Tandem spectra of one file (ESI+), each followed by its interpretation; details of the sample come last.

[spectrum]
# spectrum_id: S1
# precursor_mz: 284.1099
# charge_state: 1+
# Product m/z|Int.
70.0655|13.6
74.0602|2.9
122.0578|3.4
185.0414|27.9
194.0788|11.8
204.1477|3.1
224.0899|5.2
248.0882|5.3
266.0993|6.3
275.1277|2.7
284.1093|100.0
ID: Likely formula C11H19NO6 ([M+Na]+, ion C11H19NNaO6+). Estimated probability 0.96. It comes off at 30 s.
Peak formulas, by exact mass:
- 70.0655 = C4H8N+
- 74.0602 = C3H8NO+
- 122.0578 = C5H9NNaO+ (loss of C6H10O5)
- 185.0414 = C6H10NaO5+ (loss of C5H9NO)
- 194.0788 = C8H13NNaO3+ (loss of C3H6O3)
- 224.0899 = C9H15NNaO4+ (loss of C2H4O2)
- 266.0993 = C11H17NNaO5+ (loss of H2O)
- 284.1093 = precursor

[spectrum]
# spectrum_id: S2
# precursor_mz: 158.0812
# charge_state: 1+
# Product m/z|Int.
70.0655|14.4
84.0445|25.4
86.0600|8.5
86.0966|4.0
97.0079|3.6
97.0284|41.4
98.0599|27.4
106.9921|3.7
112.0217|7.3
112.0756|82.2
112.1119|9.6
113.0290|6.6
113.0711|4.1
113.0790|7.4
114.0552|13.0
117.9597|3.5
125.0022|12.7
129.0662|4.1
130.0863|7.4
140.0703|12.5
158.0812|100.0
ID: Ion formula C7H12NO3+; adduct and structure open. Estimated probability 1.00. It comes off at 33 s.
Peak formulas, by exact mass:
- 70.0655 = C4H8N+ (loss of C3H4O3)
- 84.0445 = C4H6NO+ (loss of C3H6O2)
- 86.0600 = C4H8NO+ (loss of C3H4O2)
- 86.0966 = C5H12N+ (loss of C2O3)
- 97.0284 = C5H5O2+ (loss of C2H7NO)
- 98.0599 = C5H8NO+ (loss of C2H4O2)
- 112.0756 = C6H10NO+ (loss of CH2O2)
- 114.0552 = C5H8NO2+ (loss of C2H4O)
- 130.0863 = C6H12NO2+ (loss of CO)
- 140.0703 = C7H10NO2+ (loss of H2O)
- 158.0812 = precursor
Ranked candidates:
- 2-(ethylamino)pentanedioic acid, CCNC(CCC(=O)O)C(=O)O as [M+H-H2O]+: 0.10
- 1-ethyl-5-oxopyrrolidine-2-carboxylic acid, CCN1C(=O)CCC1C(=O)O as [M+H]+: 0.06
- none of these: 0.84

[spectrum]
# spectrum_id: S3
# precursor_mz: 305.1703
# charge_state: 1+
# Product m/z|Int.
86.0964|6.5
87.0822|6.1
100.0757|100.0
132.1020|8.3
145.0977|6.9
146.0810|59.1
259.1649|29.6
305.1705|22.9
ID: Likely formula C13H24N2O6 ([M+H]+, ion C13H25N2O6+). Class: Carboxylic acids and derivatives. Estimated probability 0.98. It comes off at 60 s.
Peak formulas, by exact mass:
- 86.0964 = C5H12N+
- 100.0757 = C5H10NO+
- 132.1020 = C6H14NO2+ (loss of C7H11NO4)
- 145.0977 = C6H13N2O2+ (loss of C7H12O4)
- 146.0810 = C6H12NO3+ (loss of C7H13NO3)
- 259.1649 = C12H23N2O4+ (loss of CH2O2)
- 305.1705 = precursor
Ranked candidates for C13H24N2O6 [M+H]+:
- CCC(C)C(NC(=O)C(NC(C)C(=O)O)C(C)O)C(=O)O (in silico): 0.05
- CCC(C)C(NC(=O)C(C)NC(C(=O)O)C(C)O)C(=O)O (in silico): 0.05
- none of these: 0.90

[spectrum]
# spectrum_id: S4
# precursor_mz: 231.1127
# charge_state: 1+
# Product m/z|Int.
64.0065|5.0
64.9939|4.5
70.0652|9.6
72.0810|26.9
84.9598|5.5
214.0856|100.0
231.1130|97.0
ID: Likely formula C13H14N2O2 ([M+H]+, ion C13H15N2O2+). Estimated probability 0.94. It comes off at 129 s.
Peak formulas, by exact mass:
- 70.0652 = C4H8N+ (loss of C9H7NO2)
- 72.0810 = C4H10N+ (loss of C9H5NO2)
- 214.0856 = C13H12NO2+ (loss of NH3)
- 231.1130 = precursor

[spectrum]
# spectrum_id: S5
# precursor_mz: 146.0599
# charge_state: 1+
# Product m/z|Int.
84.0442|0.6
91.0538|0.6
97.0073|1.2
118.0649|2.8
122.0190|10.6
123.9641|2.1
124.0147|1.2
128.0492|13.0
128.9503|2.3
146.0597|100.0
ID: Ion formula C9H8NO+; adduct and structure open. Class: Quinolines and derivatives. Estimated probability 0.98. It comes off at 138 s.
Peak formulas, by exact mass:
- 91.0538 = C7H7+ (loss of C2HNO)
- 118.0649 = C8H8N+ (loss of CO)
- 128.0492 = C9H6N+ (loss of H2O)
- 146.0597 = precursor

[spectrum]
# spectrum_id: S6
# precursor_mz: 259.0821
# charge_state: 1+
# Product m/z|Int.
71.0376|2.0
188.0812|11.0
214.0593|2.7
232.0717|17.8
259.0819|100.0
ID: Likely formula C12H10N4O3 ([M+H]+, ion C12H11N4O3+). Class: Pteridines and derivatives. Estimated probability 0.97. It comes off at 142 s.
Peak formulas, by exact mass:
- 188.0812 = C10H10N3O+ (loss of C2HNO2)
- 232.0717 = C11H10N3O3+ (loss of HCN)
- 259.0819 = precursor
Ranked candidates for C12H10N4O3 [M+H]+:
- 8-methoxy-7-methyl-1H-benzo[g]pteridine-2,4-dione, COc1cc2nc3[nH]c(=O)[nH]c(=O)c3nc2cc1C: 0.09
- 11-hydroxylumichrome, Cc1cc2nc3[nH]c(=O)[nH]c(=O)c3nc2cc1CO: 0.07
- none of these: 0.84

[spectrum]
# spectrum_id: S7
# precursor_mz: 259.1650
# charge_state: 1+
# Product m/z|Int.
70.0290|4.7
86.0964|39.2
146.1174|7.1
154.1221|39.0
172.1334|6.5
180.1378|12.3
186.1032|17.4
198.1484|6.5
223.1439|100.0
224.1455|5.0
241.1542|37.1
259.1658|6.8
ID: Ion formula C12H23N2O4+; adduct and structure open. Estimated probability 0.99. It comes off at 185 s.
Peak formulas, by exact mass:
- 70.0290 = C3H4NO+ (loss of C9H19NO3)
- 86.0964 = C5H12N+ (loss of C7H11NO4)
- 146.1174 = C7H16NO2+ (loss of C5H7NO2)
- 154.1221 = C9H16NO+ (loss of C3H7NO3)
- 172.1334 = C9H18NO2+ (loss of C3H5NO2)
- 180.1378 = C11H18NO+ (loss of CH5NO3)
- 198.1484 = C11H20NO2+ (loss of CH3NO2)
- 223.1439 = C12H19N2O2+ (loss of 2 H2O)
- 241.1542 = C12H21N2O3+ (loss of H2O)
- 259.1658 = precursor

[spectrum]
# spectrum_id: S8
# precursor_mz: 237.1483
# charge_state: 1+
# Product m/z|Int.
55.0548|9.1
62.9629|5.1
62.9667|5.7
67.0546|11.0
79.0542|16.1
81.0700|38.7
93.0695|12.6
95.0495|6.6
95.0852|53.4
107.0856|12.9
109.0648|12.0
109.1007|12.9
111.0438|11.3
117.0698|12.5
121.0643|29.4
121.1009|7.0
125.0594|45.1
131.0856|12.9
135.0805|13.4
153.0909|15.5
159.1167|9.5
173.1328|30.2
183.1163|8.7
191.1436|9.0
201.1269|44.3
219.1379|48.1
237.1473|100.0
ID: Ion formula C14H21O3+; adduct and structure open. Estimated probability 1.00. It comes off at 194 s.
Peak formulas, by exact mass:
- 55.0548 = C4H7+ (loss of C10H14O3)
- 67.0546 = C5H7+ (loss of C9H14O3)
- 79.0542 = C6H7+ (loss of C8H14O3)
- 81.0700 = C6H9+ (loss of C8H12O3)
- 93.0695 = C7H9+ (loss of C7H12O3)
- 95.0495 = C6H7O+ (loss of C8H14O2)
- 95.0852 = C7H11+ (loss of C7H10O3)
- 107.0856 = C8H11+ (loss of C6H10O3)
- 109.0648 = C7H9O+ (loss of C7H12O2)
- 109.1007 = C8H13+ (loss of C6H8O3)
- 111.0438 = C6H7O2+ (loss of C8H14O)
- 117.0698 = C9H9+ (loss of C5H12O3)
- 121.0643 = C8H9O+ (loss of C6H12O2)
- 121.1009 = C9H13+ (loss of C5H8O3)
- 125.0594 = C7H9O2+ (loss of C7H12O)
- 131.0856 = C10H11+ (loss of C4H10O3)
- 135.0805 = C9H11O+ (loss of C5H10O2)
- 153.0909 = C9H13O2+ (loss of C5H8O)
- 159.1167 = C12H15+ (loss of C2H6O3)
- 173.1328 = C13H17+ (loss of CH2O2 + H2O)
- 183.1163 = C14H15+ (loss of 3 H2O)
- 191.1436 = C13H19O+ (loss of CH2O2)
- 201.1269 = C14H17O+ (loss of 2 H2O)
- 219.1379 = C14H19O2+ (loss of H2O)
- 237.1473 = precursor

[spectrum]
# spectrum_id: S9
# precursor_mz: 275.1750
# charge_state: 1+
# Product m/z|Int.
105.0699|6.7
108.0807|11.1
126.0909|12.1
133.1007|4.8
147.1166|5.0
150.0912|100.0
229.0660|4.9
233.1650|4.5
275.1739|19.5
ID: Ion formula probably C16H23N2O2+. Estimated probability 0.73. It comes off at 220 s.
Peak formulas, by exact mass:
- 105.0699 = C8H9+ (loss of C8H14N2O2)
- 108.0807 = C7H10N+ (loss of C9H13NO2)
- 126.0909 = C7H12NO+ (loss of C9H11NO)
- 133.1007 = C10H13+ (loss of C6H10N2O2)
- 147.1166 = C11H15+ (loss of C5H8N2O2)
- 150.0912 = C9H12NO+ (loss of C7H11NO)
- 233.1650 = C14H21N2O+ (loss of C2H2O)
- 275.1739 = precursor

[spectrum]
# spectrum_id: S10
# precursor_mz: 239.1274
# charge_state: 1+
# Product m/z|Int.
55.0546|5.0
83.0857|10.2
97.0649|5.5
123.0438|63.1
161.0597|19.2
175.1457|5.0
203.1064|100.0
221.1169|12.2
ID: Likely formula C13H18O4 ([M+H]+, ion C13H19O4+). Estimated probability 0.93. It comes off at 222 s.
Peak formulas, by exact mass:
- 55.0546 = C4H7+ (loss of C9H12O4)
- 83.0857 = C6H11+ (loss of C7H8O4)
- 97.0649 = C6H9O+ (loss of C7H10O3)
- 123.0438 = C7H7O2+ (loss of C6H12O2)
- 161.0597 = C10H9O2+ (loss of C3H10O2)
- 203.1064 = C13H15O2+ (loss of 2 H2O)
- 221.1169 = C13H17O3+ (loss of H2O)
Ranked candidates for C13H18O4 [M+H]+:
- 7-(3,5-dihydroxyphenyl)heptanoic acid, O=C(O)CCCCCCc1cc(O)cc(O)c1 (in silico): 0.19
- none of these: 0.81

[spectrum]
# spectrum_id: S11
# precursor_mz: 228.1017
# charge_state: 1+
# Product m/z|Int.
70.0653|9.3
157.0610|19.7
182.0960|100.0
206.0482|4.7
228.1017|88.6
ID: Ion formula C14H14NO2+; adduct and structure open. Estimated probability 0.99. It comes off at 223 s.
Peak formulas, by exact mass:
- 70.0653 = C4H8N+ (loss of C10H6O2)
- 182.0960 = C13H12N+ (loss of CH2O2)
- 228.1017 = precursor

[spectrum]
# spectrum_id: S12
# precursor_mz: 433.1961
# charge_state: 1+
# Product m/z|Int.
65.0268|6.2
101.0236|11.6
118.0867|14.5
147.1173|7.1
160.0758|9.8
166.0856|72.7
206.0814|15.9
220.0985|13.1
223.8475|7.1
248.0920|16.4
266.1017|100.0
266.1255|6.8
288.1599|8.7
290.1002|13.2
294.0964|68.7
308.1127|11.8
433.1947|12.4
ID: Ion formula C22H29N2O7+; adduct and structure open. Estimated probability 0.98. It comes off at 243 s.
Peak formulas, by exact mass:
- 101.0236 = C4H5O3+
- 118.0867 = C5H12NO2+
- 147.1173 = C11H15+
- 160.0758 = C10H10NO+
- 166.0856 = C9H12NO2+
- 206.0814 = C11H12NO3+
- 220.0985 = C15H12N2+•
- 248.0920 = C13H14NO4+ (loss of C9H15NO3)
- 266.1017 = C13H16NO5+ (loss of C9H13NO2)
- 288.1599 = C17H22NO3+ (loss of C5H7NO4)
- 294.0964 = C14H16NO6+ (loss of C8H13NO)
- 308.1127 = C15H18NO6+ (loss of C7H11NO)
- 433.1947 = precursor

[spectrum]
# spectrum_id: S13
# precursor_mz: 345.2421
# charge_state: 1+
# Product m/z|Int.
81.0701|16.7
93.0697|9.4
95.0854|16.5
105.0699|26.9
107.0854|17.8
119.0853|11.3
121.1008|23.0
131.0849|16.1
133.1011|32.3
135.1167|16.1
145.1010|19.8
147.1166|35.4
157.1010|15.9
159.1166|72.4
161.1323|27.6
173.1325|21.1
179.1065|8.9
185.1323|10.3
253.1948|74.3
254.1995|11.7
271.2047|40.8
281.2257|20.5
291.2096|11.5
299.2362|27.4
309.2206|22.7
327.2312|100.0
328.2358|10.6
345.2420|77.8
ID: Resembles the [M+H-2H2O]+ spectrum of 3a,4b,7a-trihydroxy-5b-cholanoic acid (CC(CCC(=O)O)C1CCC2C3C(O)CC4C(O)C(O)CCC4(C)C3CCC12C, m/z 373.2737); the precursor differs by -C2H4. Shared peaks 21, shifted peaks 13. That gives C22H33O3+. The scaffold is a hypothesis. It comes off at 249 s.
Peak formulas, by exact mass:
- 81.0701 = C6H9+
- 93.0697 = C7H9+
- 95.0854 = C7H11+
- 105.0699 = C8H9+
- 107.0854 = C8H11+
- 119.0853 = C9H11+
- 121.1008 = C9H13+
- 131.0849 = C10H11+
- 133.1011 = C10H13+
- 135.1167 = C10H15+
- 145.1010 = C11H13+
- 147.1166 = C11H15+ (loss of C11H18O3)
- 157.1010 = C12H13+ (loss of C10H20O3)
- 159.1166 = C12H15+ (loss of C10H18O3)
- 161.1323 = C12H17+ (loss of C10H16O3)
- 173.1325 = C13H17+ (loss of C9H16O3)
- 179.1065 = C11H15O2+ (loss of C11H18O)
- 185.1323 = C14H17+ (loss of C8H16O3)
- 291.2096 = C22H27+ (loss of 3 H2O)
- 309.2206 = C22H29O+ (loss of 2 H2O)
- 327.2312 = C22H31O2+ (loss of H2O)
- 345.2420 = precursor

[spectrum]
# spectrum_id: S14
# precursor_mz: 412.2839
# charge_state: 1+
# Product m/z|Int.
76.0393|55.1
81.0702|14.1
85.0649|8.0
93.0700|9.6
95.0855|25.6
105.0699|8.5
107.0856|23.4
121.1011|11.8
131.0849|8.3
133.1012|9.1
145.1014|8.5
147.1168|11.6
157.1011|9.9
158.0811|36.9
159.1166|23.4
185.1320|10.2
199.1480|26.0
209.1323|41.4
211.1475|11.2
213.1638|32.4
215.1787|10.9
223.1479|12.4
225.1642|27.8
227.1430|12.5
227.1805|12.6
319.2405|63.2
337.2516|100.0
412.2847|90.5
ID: Level 3: related to the [M+H-2H2O]+ ion of Glycoursodeoxycholic acid, CC(CCC(=O)NCC(=O)O)C1CCC2C3C(O)CC4CC(O)CCC4(C)C3CCC12C, with -H2 (-2.0157 Da). (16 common, 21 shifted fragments) Ion formula C26H38NO3+. The formula is firmer than the structure. It comes off at 270 s.
Peak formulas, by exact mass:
- 76.0393 = C2H6NO2+
- 81.0702 = C6H9+
- 85.0649 = C5H9O+
- 93.0700 = C7H9+
- 95.0855 = C7H11+
- 105.0699 = C8H9+
- 107.0856 = C8H11+
- 121.1011 = C9H13+
- 131.0849 = C10H11+
- 133.1012 = C10H13+
- 145.1014 = C11H13+
- 147.1168 = C11H15+
- 157.1011 = C12H13+
- 158.0811 = C7H12NO3+
- 159.1166 = C12H15+
- 185.1320 = C14H17+
- 199.1480 = C15H19+
- 209.1323 = C16H17+
- 211.1475 = C16H19+
- 213.1638 = C16H21+ (loss of C10H17NO3)
- 215.1787 = C16H23+ (loss of C10H15NO3)
- 223.1479 = C17H19+ (loss of C9H19NO3)
- 225.1642 = C17H21+ (loss of C9H17NO3)
- 227.1430 = C16H19O+ (loss of C10H19NO2)
- 319.2405 = C24H31+ (loss of C2H7NO3)
- 337.2516 = C24H33O+ (loss of C2H5NO2)
- 412.2847 = precursor

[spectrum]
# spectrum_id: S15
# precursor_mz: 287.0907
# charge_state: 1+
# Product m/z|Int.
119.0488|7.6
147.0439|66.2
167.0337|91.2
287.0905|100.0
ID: Sakuranetin, C16H14O5, [M+H]+, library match (level 2). SMILES COc1cc(O)c2c(c1)OC(c1ccc(O)cc1)CC2=O No standard was run, so an isomer is possible. It comes off at 300 s.
Peak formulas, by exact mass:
- 119.0488 = C8H7O+ (loss of C8H8O4)
- 147.0439 = C9H7O2+ (loss of C7H8O3)
- 167.0337 = C8H7O4+ (loss of C8H8O)
- 287.0905 = precursor

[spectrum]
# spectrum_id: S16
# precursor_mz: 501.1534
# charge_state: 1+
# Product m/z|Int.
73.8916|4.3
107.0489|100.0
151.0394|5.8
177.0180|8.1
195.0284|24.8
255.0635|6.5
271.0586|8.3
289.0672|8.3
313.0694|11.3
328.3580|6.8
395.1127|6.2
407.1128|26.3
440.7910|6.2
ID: Likely formula C29H24O8 ([M+H]+, ion C29H25O8+). Estimated probability 0.94. It comes off at 316 s.
Peak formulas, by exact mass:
- 107.0489 = C7H7O+
- 151.0394 = C8H7O3+
- 177.0180 = C9H5O4+
- 195.0284 = C9H7O5+
- 313.0694 = C17H13O6+ (loss of C12H12O2)
- 395.1127 = C22H19O7+ (loss of C7H6O)
- 407.1128 = C23H19O7+ (loss of C6H6O)
Ranked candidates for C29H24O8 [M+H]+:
- gericudranin D, O=C1c2c(O)c(Cc3ccc(O)cc3)c(O)c(Cc3ccc(O)cc3)c2OC(c2ccc(O)cc2)C1O: 0.13
- none of these: 0.87

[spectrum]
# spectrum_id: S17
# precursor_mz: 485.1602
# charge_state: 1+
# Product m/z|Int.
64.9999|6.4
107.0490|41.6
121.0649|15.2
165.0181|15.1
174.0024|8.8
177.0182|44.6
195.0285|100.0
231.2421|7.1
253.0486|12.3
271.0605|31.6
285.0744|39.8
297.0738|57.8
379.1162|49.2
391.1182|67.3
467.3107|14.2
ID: Likely formula C29H24O7 ([M+H]+, ion C29H25O7+). Estimated probability 0.98. It comes off at 350 s.
Peak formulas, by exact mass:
- 107.0490 = C7H7O+
- 121.0649 = C8H9O+
- 165.0181 = C8H5O4+
- 177.0182 = C9H5O4+
- 195.0285 = C9H7O5+
- 253.0486 = C15H9O4+
- 271.0605 = C15H11O5+
- 285.0744 = C16H13O5+
- 379.1162 = C22H19O6+ (loss of C7H6O)
- 391.1182 = C23H19O6+ (loss of C6H6O)

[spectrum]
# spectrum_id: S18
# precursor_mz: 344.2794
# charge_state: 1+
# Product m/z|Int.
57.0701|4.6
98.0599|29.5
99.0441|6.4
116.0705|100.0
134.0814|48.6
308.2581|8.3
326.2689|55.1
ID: Ion formula C19H38NO4+; adduct and structure open. Estimated probability 1.00. It comes off at 369 s.
Peak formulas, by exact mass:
- 57.0701 = C4H9+
- 98.0599 = C5H8NO+
- 99.0441 = C5H7O2+
- 116.0705 = C5H10NO2+
- 134.0814 = C5H12NO3+
- 308.2581 = C19H34NO2+ (loss of 2 H2O)
- 326.2689 = C19H36NO3+ (loss of H2O)

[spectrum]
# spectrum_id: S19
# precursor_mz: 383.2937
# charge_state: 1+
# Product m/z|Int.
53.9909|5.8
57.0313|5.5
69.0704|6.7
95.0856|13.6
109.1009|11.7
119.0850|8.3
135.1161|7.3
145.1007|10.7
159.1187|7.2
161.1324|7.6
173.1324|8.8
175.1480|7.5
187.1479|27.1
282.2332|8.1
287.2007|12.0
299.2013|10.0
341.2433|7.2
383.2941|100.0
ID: Ion formula C26H39O2+; adduct and structure open. Estimated probability 0.98. It comes off at 403 s.
Peak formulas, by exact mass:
- 69.0704 = C5H9+
- 95.0856 = C7H11+
- 109.1009 = C8H13+
- 119.0850 = C9H11+
- 135.1161 = C10H15+
- 145.1007 = C11H13+
- 161.1324 = C12H17+
- 173.1324 = C13H17+
- 175.1480 = C13H19+
- 187.1479 = C14H19+ (loss of C12H20O2)
- 282.2332 = C21H30+•
- 287.2007 = C19H27O2+ (loss of C7H12)
- 299.2013 = C20H27O2+ (loss of C6H12)
- 383.2941 = precursor
Ranked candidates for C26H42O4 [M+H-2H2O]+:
- COC(=O)C(C)C1CCC2(C)C3=C(CC(O)C12C)C1(C)CCC(O)C(C)(C)C1CC3: 0.07
- CC=C1C(O)C2C(CCC3(C)C(C(C)CCC(=O)O)CCC23)C2(C)CCC(O)CC12: 0.06
- none of these: 0.87

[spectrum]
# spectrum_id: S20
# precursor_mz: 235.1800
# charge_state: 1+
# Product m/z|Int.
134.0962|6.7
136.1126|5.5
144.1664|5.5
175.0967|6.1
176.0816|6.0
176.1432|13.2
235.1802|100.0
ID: Ion formula C14H23N2O+; adduct and structure open. Estimated probability 0.99. It comes off at 570 s.
Peak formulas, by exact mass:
- 134.0962 = C9H12N+ (loss of C5H11NO)
- 136.1126 = C9H14N+ (loss of C5H9NO)
- 176.1432 = C12H18N+ (loss of C2H5NO)
- 235.1802 = precursor

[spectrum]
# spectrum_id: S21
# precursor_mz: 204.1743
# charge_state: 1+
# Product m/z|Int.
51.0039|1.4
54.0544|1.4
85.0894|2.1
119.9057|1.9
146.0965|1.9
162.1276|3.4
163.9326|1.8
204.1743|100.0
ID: Ion formula C14H22N+; adduct and structure open. Estimated probability 0.91. It comes off at 632 s.
Peak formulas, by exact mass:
- 146.0965 = C10H12N+ (loss of C4H10)
- 162.1276 = C11H16N+ (loss of C3H6)
- 204.1743 = precursor

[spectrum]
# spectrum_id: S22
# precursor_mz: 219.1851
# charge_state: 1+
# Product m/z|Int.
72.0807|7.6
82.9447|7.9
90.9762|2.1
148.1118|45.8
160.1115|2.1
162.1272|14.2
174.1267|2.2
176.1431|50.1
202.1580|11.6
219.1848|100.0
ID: Likely formula C14H22N2 ([M+H]+, ion C14H23N2+). Estimated probability 0.97. It comes off at 705 s.
Peak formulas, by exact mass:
- 72.0807 = C4H10N+ (loss of C10H13N)
- 148.1118 = C10H14N+ (loss of C4H9N)
- 160.1115 = C11H14N+ (loss of C3H9N)
- 162.1272 = C11H16N+ (loss of C3H7N)
- 174.1267 = C12H16N+ (loss of C2H7N)
- 176.1431 = C12H18N+ (loss of C2H5N)
- 202.1580 = C14H20N+ (loss of NH3)
- 219.1848 = precursor

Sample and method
Organism or sample type: Rattus norvegicus
MS platform: Q Exactive
Extract: 50% MeOH
Method: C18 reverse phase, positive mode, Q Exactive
Material: cecum
Setting: site NY
Project: CMI - SEED - Cecum Metabolomics
